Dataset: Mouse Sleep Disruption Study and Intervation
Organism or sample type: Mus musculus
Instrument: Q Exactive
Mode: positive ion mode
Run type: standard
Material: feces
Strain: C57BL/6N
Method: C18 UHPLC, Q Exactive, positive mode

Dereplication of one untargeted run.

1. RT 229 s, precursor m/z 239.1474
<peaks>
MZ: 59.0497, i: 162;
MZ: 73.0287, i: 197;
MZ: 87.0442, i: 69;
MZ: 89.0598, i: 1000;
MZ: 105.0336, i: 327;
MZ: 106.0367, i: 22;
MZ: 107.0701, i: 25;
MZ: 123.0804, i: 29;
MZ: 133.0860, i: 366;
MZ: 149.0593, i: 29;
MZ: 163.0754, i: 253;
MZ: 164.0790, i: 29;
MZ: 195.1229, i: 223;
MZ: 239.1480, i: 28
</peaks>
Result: The ion is C10H23O6+. Likely class: Organooxygen compounds. Possibly formed in the source.
Peak formulas, by exact mass: m/z 59.0497 C3H7O+; m/z 73.0287 C3H5O2+; m/z 87.0442 C4H7O2+; m/z 89.0598 C4H9O2+; m/z 105.0336 C7H5O+; m/z 133.0860 C6H13O3+; m/z 195.1229 C8H19O5+ loss of C2H4O; m/z 239.1480 C10H23O6+ precursor

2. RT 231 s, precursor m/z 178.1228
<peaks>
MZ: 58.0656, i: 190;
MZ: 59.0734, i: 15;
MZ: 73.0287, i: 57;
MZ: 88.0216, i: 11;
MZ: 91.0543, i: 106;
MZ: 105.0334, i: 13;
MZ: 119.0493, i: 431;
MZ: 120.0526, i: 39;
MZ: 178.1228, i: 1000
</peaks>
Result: The ion is C11H16NO+. Likely class: Benzene and substituted derivatives.
Peak formulas, by exact mass: m/z 58.0656 C3H8N+; m/z 91.0543 C7H7+ loss of C4H9NO; m/z 119.0493 C8H7O+ loss of C3H9N; m/z 178.1228 C11H16NO+ precursor
Candidates for C11H16NO [M]+, with the chance of each: (3-formylphenyl)methyl-trimethylazanium, C[N+](C)(C)Cc1cccc(C=O)c1 34%; (2-formylphenyl)methyl-trimethylazanium, C[N+](C)(C)Cc1ccccc1C=O 27%; trimethyl(phenacyl)azanium, C[N+](C)(C)CC(=O)c1ccccc1 16%; (4-formylphenyl)methyl-trimethylazanium, C[N+](C)(C)Cc1ccc(C=O)cc1 4%; not listed 19%

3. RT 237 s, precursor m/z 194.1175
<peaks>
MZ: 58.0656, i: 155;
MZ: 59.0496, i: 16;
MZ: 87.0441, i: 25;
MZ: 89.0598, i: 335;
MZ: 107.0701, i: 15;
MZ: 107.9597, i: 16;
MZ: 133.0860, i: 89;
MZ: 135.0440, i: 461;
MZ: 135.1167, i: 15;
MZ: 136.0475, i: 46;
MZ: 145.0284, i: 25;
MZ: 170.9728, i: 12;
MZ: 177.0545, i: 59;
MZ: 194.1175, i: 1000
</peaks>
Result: The ion is C11H16NO2+.
Peak formulas, by exact mass: m/z 58.0656 C3H8N+; m/z 87.0441 C4H7O2+; m/z 135.0440 C8H7O2+ loss of C3H9N; m/z 194.1175 C11H16NO2+ precursor
Candidates for C11H16NO2 [M]+, with the chance of each: (4-carboxyphenyl)methyl-trimethylazanium, C[N+](C)(C)Cc1ccc(C(=O)O)cc1 15%; not listed 85%

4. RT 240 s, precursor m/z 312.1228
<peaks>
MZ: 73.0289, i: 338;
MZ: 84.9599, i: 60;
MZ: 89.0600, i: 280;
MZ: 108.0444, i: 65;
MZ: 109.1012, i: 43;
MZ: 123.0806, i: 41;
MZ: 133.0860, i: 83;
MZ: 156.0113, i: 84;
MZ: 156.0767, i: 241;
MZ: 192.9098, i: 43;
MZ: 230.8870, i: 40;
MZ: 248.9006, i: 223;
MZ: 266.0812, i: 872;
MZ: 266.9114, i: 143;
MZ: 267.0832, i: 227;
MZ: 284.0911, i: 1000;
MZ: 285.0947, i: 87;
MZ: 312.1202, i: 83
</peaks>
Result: The ion is C18H18NO4+. This ion alone may not settle the call.
Peak formulas, by exact mass: m/z 73.0289 C3H5O2+; m/z 108.0444 C6H6NO+; m/z 109.1012 C8H13+; m/z 123.0806 C8H11O+; m/z 266.0812 C16H12NO3+ loss of C2H6O; m/z 284.0911 C16H14NO4+ loss of C2H4; m/z 312.1202 C18H18NO4+ precursor

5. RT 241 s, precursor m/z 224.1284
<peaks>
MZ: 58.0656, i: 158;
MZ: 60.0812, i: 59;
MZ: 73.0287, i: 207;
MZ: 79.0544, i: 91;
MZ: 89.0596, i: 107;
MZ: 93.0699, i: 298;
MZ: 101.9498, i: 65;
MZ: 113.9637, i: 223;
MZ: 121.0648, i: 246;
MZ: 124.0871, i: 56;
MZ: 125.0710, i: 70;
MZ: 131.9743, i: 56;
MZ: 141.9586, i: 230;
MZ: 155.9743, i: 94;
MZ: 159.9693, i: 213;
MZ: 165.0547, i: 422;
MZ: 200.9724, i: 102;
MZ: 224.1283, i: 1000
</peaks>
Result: The ion is C12H18NO3+.
Peak formulas, by exact mass: m/z 58.0656 C3H8N+; m/z 60.0812 C3H10N+; m/z 73.0287 C3H5O2+; m/z 79.0544 C6H7+; m/z 93.0699 C7H9+; m/z 121.0648 C8H9O+; m/z 165.0547 C9H9O3+ loss of C3H9N; m/z 224.1283 C12H18NO3+ precursor
